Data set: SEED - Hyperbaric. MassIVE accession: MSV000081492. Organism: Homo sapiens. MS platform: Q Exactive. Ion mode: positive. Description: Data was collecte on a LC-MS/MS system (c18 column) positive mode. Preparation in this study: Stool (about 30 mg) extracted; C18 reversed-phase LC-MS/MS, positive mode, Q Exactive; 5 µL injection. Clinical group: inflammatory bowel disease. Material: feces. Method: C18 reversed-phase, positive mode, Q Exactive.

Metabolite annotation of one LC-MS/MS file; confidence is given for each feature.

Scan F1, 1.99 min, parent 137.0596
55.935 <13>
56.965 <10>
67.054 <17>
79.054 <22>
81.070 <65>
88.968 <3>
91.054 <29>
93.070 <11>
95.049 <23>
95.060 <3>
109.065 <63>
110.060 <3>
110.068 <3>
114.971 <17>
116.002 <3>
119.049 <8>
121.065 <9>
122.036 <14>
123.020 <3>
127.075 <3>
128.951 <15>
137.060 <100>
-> Composition C8H9O2+; not identified further. Estimated probability 1.00.

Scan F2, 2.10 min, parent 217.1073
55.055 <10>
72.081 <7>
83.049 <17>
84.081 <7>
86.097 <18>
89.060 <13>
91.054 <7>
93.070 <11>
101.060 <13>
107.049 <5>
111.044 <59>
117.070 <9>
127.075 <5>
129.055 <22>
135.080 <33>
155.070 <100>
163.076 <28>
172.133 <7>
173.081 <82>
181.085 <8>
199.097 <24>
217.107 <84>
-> Formula only (level 4): ion C10H17O5+; adduct uncertain.

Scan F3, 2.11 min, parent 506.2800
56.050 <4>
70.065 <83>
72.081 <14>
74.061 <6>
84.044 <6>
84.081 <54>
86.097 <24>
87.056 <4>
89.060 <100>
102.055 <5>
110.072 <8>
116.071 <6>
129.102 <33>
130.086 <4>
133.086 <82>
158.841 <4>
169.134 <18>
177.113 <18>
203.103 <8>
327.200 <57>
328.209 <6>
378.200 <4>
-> Composition C20H44NO13+; not identified further. Class: Organooxygen compounds. Estimated probability 0.97.

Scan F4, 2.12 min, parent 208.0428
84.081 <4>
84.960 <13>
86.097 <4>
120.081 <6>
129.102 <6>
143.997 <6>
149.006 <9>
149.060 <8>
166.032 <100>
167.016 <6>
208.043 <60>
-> Likely formula C10H9NO2S ([M+H]+, ion C10H10NO2S+). Estimated probability 0.94.
Possible structures for C10H9NO2S [M+H]+ (probability): N-(3-hydroxy-1-benzothiophen-5-yl)acetamide, CC(=O)Nc1ccc2scc(O)c2c1 11%; none of these 89%

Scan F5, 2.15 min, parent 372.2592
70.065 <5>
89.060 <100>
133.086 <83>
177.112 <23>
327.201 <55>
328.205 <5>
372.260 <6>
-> Likely formula C16H34O8 ([M+NH4]+, ion C16H38NO8+). Class: Organooxygen compounds. Estimated probability 0.95.
Possible structures for C16H34O8 [M+NH4]+ (probability): CCOCCOCCOCCOCCOCCOCCOCCO 20%; none of these 80%

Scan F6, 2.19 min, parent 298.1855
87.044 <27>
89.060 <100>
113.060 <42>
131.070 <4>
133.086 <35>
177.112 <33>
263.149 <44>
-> Likely formula C12H24O7 ([M+NH4]+, ion C12H28NO7+). Class: Organooxygen compounds. Estimated probability 0.99.
Possible structures for C12H24O7 [M+NH4]+ (probability): O=CCOCCOCCOCCOCCOCCO 15%; 1,4,7,10,13,16-hexaoxacyclooctadecan-2-ol, OC1COCCOCCOCCOCCOCCO1 8%; 1,4,7,10,13-pentaoxacycloheptadecane-15,16-diol, OC1COCCOCCOCCOCCOCC1O 7%; O=C(CCCO)OCCOCCOCCOCCO (in silico) 6%; none of these 64%

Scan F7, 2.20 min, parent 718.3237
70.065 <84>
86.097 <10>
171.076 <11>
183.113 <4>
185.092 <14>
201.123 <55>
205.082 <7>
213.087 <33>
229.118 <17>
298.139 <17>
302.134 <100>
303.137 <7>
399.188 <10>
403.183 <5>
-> Fragments: 302.134 C12H20N3O6+, 70.065 C4H8N+. Likely formula C29H47N7O14 ([M+H]+, ion C29H48N7O14+). Class: Polypeptides. Estimated probability 0.99.
Possible structures for C29H47N7O14 [M+H]+ (probability): CC(C)CC(NC(=O)C(N)CC(=O)O)C(=O)NC(CO)C(=O)NC(C(=O)N1CCCC1C(=O)NC(CC(=O)O)C(=O)NC(C)C(=O)O)C(C)O (in silico) 14%; none of these 86%

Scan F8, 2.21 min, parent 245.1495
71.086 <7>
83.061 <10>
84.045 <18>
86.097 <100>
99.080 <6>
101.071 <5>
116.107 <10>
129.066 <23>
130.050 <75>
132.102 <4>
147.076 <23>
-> Composition C11H21N2O4+; not identified further. Class: Carboxylic acids and derivatives. Estimated probability 1.00.
